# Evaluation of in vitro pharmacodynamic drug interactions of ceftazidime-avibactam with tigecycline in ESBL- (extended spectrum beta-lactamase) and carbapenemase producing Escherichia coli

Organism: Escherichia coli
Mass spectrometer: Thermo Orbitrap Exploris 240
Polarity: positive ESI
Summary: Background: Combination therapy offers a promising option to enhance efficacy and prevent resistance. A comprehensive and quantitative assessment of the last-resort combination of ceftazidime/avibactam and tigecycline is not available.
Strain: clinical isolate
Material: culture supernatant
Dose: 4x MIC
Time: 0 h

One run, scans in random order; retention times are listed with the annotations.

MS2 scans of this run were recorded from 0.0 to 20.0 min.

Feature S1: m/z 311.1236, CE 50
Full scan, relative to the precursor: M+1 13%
- large (30-100%): 84.081 [C5H10N+]
- medium (5-30%): 130.086 [C6H12NO2+ loss of C8H7NO4]
- small (0-5%): 156.077, 138.055 [C7H8NO2+ loss of C7H11NO4], 111.100, 110.071, 85.084, 67.054, 58.065, 56.050
Annotation: Best formula C14H18N2O6 as [M+H]+; not identified further. Retention 12.91 min.

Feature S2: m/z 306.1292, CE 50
- large (30-100%): 196.061 [C9H10NO4+ loss of C2H10N2O3], 182.044 [C8H8NO4+ loss of C3H12N2O3], 172.060 [C7H10NO4+ loss of C4H10N2O3], 154.049 [C7H8NO3+ loss of C4H12N2O4], 126.055 [C6H8NO2+ loss of C5H12N2O5], 85.028 [C4H5O2+], 84.044 [C4H6NO+], 82.065 [C5H8N+], 74.060 [C3H8NO+], 70.065 [C4H8N+]
- medium (5-30%): 218.067 [C8H12NO6+ loss of C3H8N2O], 214.072 [C9H12NO5+ loss of C2H8N2O2], 205.082 [C7H13N2O5+ loss of C4H7NO2], 200.055 [C8H10NO5+ loss of C3H10N2O2], 168.067, 159.077 [C6H11N2O3+ loss of C5H9NO4], 152.946, 150.055 [C8H8NO2+ loss of C3H12N2O5], 130.050 [C5H8NO3+ loss of C6H12N2O4], 122.060 [C7H8NO+ loss of C4H12N2O6], 113.023 [C5H5O3+ loss of C6H15N3O4], 102.055 [C4H8NO2+], 90.055 [C3H8NO2+], 81.032, 80.050 [C5H6N+], 70.029 [C3H4NO+], 56.049 [C3H6N+]
Annotation: Likely formula C11H19N3O7 ([M+H]+, ion C11H20N3O7+). Retention 12.44 min.

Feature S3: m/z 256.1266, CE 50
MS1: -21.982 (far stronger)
- large (30-100%): 256.126 [precursor], 128.032 [C3H7NNaO3+ loss of C6H12N2O], 112.076 [C6H10NO+ loss of C3H9N2NaO3], 86.096 [C5H12N+ loss of C4H7N2NaO4], 86.088, 84.081 [C5H10N+ loss of C4H9N2NaO4]
Annotation: Likely formula C9H19N3O4 ([M+Na]+, ion C9H19N3NaO4+). Class: Carboxylic acids and derivatives. Another ion of the same compound would help confirm this. Retention 14.69 min.

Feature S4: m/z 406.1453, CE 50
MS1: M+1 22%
- large (30-100%): 84.081 [C5H10N+], 84.044 [C4H6NO+], 70.065 [C4H8N+]
- medium (5-30%): 204.971, 150.058, 130.050 [C5H8NO3+], 129.102 [C6H13N2O+], 102.055 [C4H8NO2+], 86.060 [C4H8NO+]
Annotation: Likely formula C15H23N3O10 ([M+H]+, ion C15H24N3O10+). Retention 13.10 min.
Ranked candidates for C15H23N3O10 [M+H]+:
H-Glu-Glu-Glu-OH, NC(CCC(=O)O)C(=O)NC(CCC(=O)O)C(=O)NC(CCC(=O)O)C(=O)O 43%
other 57%

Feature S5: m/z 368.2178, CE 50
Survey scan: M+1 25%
- large (30-100%): 84.081 [C5H10N+], 72.081 [C4H10N+]
- medium (5-30%): 368.218 [precursor], 322.213, 269.150 [C13H21N2O4+ loss of C5H9NO], 229.155 [C11H21N2O3+ loss of C7H9NO2], 140.071 [C7H10NO2+], 130.086 [C6H12NO2+], 70.065 [C4H8N+], 67.054 [C5H7+], 56.049 [C3H6N+], 55.054 [C4H7+]
- small (0-5%): 324.227 [C17H30N3O3+ loss of CO2], 257.104, 225.160, 223.145
Annotation: Tentative composition C18H30N3O5+. Retention 12.95 min.

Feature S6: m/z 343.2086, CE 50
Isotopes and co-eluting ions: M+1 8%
- large (30-100%): 70.065 [C4H8N+]
- medium (5-30%): 343.209 [precursor], 175.119 [C6H15N4O2+ loss of C8H12N2O2], 158.092 [C6H12N3O2+ loss of C8H15N3O2], 141.102 [C7H13N2O+], 116.071 [C5H10NO2+], 60.056
- small (0-5%): 326.182 [C14H24N5O4+ loss of NH3], 169.098, 115.087 [C5H11N2O+], 112.087 [C5H10N3+], 84.081 [C5H10N+], 72.081 [C4H10N+]
Annotation: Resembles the [M+H]+ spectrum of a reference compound (CCC(C)C(N)C(=O)N1CCCC1C(=O)NC(CCCN=C(N)N)C(=O)O, m/z 385.2558); the precursor differs by -C3H6. 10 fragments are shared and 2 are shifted. Likely C14H26N6O4, observed as [M+H]+. Treat the relationship as a lead only. Retention 12.41 min.

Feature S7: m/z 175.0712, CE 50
- large (30-100%): 70.065 [C4H8N+ loss of C2H3NO4], 60.056
- medium (5-30%): 130.097, 116.071 [C5H10NO2+ loss of CHNO2], 116.034 [C4H6NO3+ loss of C2H5NO], 72.081 [C4H10N+ loss of C2HNO4], 60.044 [C2H6NO+ loss of C4H5NO3]
- small (0-5%): 158.092, 112.087, 84.081, 71.049, 70.029 [C3H4NO+ loss of C3H7NO3]
Annotation: Composition C6H11N2O4+; not identified further. Class: Carboxylic acids and derivatives. Retention 12.38 min.

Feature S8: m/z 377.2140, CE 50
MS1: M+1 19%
- large (30-100%): 377.215 [precursor], 158.093 [C6H12N3O2+], 130.086 [C6H12NO2+], 116.070 [C5H10NO2+], 84.081 [C5H10N+], 74.060 [C3H8NO+], 70.065 [C4H8N+]
- medium (5-30%): 354.160, 226.786, 175.119 [C6H15N4O2+], 124.161, 60.056
Annotation: Likely formula C14H28N6O6 ([M+H]+, ion C14H29N6O6+). Class: Polypeptides. Retention 13.67 min.
Ranked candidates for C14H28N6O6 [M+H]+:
Thr-Thr-Arg, CC(O)C(N)C(=O)NC(C(=O)NC(CCCN=C(N)N)C(=O)O)C(C)O 10%
other 90%

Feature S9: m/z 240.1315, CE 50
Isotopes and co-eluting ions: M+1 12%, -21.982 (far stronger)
- large (30-100%): 240.134 [precursor], 223.143, 94.064 [C6H8N+ loss of C3H11N2NaO3], 84.081 [C5H10N+ loss of C4H9N2NaO3], 68.963
Annotation: Likely formula C9H19N3O3 ([M+Na]+, ion C9H19N3NaO3+). Class: Carboxylic acids and derivatives. Another ion of the same compound would help confirm this. Retention 13.90 min.

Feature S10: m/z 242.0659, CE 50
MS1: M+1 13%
- large (30-100%): 196.060 [C9H10NO4+ loss of CH2O2]
- medium (5-30%): 242.066 [precursor], 225.160, 178.050 [C9H8NO3+ loss of CH2O2 + H2O], 151.063, 150.055 [C8H8NO2+ loss of C2H4O4], 138.055 [C7H8NO2+ loss of C3H4O4], 84.081
- small (0-5%): 196.037, 141.102, 113.108, 112.076, 86.096
Annotation: Likely formula C10H11NO6 ([M+H]+, ion C10H12NO6+). Retention 14.79 min.
Ranked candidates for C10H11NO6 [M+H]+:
O=C(O)CN(CC(=O)O)c1ccc(O)c(O)c1 (in silico) 9%
O=C(O)CN(CC(=O)O)c1cc(O)cc(O)c1 (in silico) 3%
other 88%

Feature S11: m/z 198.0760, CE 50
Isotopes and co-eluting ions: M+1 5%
- large (30-100%): 198.076 [precursor], 196.061, 152.071 [C8H10NO2+ loss of CH2O2]
- medium (5-30%): 138.055 [C7H8NO2+ loss of C2H4O2], 134.060 [C8H8NO+ loss of CH2O2 + H2O], 125.106, 123.045 [C7H7O2+ loss of C2H5NO2], 108.080 [C7H10N+ loss of C2H2O4], 106.065 [C7H8N+ loss of C2H4O4], 100.038 [C4H6NO2+ loss of C5H6O2], 82.065 [C5H8N+ loss of C4H4O4], 79.054 [C6H7+ loss of C3H5NO4], 72.045 [C3H6NO+ loss of C6H6O3]
Annotation: Likely formula C9H11NO4 ([M+H]+, ion C9H12NO4+). Retention 12.70 min.
Ranked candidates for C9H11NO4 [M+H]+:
dopa, NC(Cc1ccc(O)c(O)c1)C(=O)O 24%
2-(4-hydroxy-3,5-dimethyl-6-oxo-1H-pyridin-2-yl)acetic acid, Cc1c(O)nc(CC(=O)O)c(C)c1O 4%
3, 4 Dihydroxy phenyl alanine, CC(Nc1ccc(O)c(O)c1)C(=O)O 3%
other 69%

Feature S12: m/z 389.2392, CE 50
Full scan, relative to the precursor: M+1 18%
- large (30-100%): 129.102 [C6H13N2O+], 86.096 [C5H12N+], 84.081 [C5H10N+]
- medium (5-30%): 276.155 [C11H22N3O5+ loss of C6H11NO], 258.145 [C11H20N3O4+ loss of C6H13NO2], 215.139 [C10H19N2O3+ loss of C7H14N2O3], 147.113 [C6H15N2O2+], 130.086 [C6H12NO2+], 102.055 [C4H8NO2+], 84.044 [C4H6NO+], 69.070 [C5H9+]
- small (0-5%): 389.238 [precursor], 259.129, 243.133, 240.135 [C11H18N3O3+ loss of C6H15NO3], 157.097, 101.107, 56.049
Annotation: Likely formula C17H32N4O6 ([M+H]+, ion C17H33N4O6+). Class: Polypeptides. Retention 12.54 min.
Ranked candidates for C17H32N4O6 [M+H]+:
Lys-Ile-Glu, CCC(C)C(NC(=O)C(N)CCCCN)C(=O)NC(CCC(=O)O)C(=O)O 30%
Lys-Leu-Glu, CC(C)CC(NC(=O)C(N)CCCCN)C(=O)NC(CCC(=O)O)C(=O)O 11%
other 59%

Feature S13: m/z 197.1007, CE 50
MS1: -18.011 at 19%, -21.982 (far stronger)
- large (30-100%): 179.091, 127.063, 98.060 [C5H8NO+ loss of CH6N3NaO], 84.044 [C4H6NO+ loss of C2H8N3NaO], 70.065 [C4H8N+ loss of C2H6N3NaO2]
Annotation: Composition C6H14N4NaO2+; not identified further. Class: Carboxylic acids and derivatives. Possibly formed in the source. Retention 13.01 min.

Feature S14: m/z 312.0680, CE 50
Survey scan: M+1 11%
- large (30-100%): 261.983, 191.048 [C6H11N2O3S+ loss of C3H7NO2S], 151.984 [C3H6NO2S2+ loss of C6H12N2O3], 148.006 [C4H6NO3S+ loss of C5H12N2O2S], 120.012 [C3H6NO2S+ loss of C6H12N2O3S], 74.024 [C2H4NO2+], 70.065 [C4H8N+]
Annotation: Likely formula C9H17N3O5S2 ([M+H]+, ion C9H18N3O5S2+). Class: Carboxylic acids and derivatives. Retention 13.69 min.
Ranked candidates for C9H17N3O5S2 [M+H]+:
CC(N)C(=O)NC(CSSCC(N)C(=O)O)C(=O)O (in silico) 13%
CC(NC(=O)C(N)CSSCC(N)C(=O)O)C(=O)O (in silico) 3%
other 84%

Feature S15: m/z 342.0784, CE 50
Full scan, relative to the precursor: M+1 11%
- large (30-100%): 110.072 [C5H8N3+], 74.060 [C3H8NO+], 70.065 [C4H8N+]
- medium (5-30%): 241.032 [C6H13N2O4S2+ loss of C4H7NO2], 221.060 [C7H13N2O4S+ loss of C3H7NO2S], 197.944, 130.071, 120.011 [C3H6NO2S+], 84.081 [C5H10N+], 74.023 [C2H4NO2+], 56.049 [C3H6N+]
Annotation: Likely formula C10H19N3O6S2 ([M+H]+, ion C10H20N3O6S2+). Class: Carboxylic acids and derivatives. Retention 13.81 min.
Ranked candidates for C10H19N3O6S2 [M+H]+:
CC(O)C(N)C(=O)NC(CSSCC(N)C(=O)O)C(=O)O (in silico) 20%
other 80%

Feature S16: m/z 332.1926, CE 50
- large (30-100%): 91.054 [C7H7+], 58.065 [C3H8N+]
- medium (5-30%): 240.268, 129.102 [C6H13N2O+], 84.081 [C5H10N+]
- small (0-5%): 128.917, 116.937, 75.055, 55.900
Annotation: Composition C13H26N5O5+; not identified further. Another ion of the same compound would help confirm this. Retention 14.78 min.

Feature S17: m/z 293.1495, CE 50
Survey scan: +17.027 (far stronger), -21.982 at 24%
- large (30-100%): 84.081 [C5H10N+]
- small (0-5%): 136.076, 107.049, 70.065, 67.054 [C5H7+], 56.049
Annotation: Tentative composition C15H21N2O4+. Retention 13.21 min.
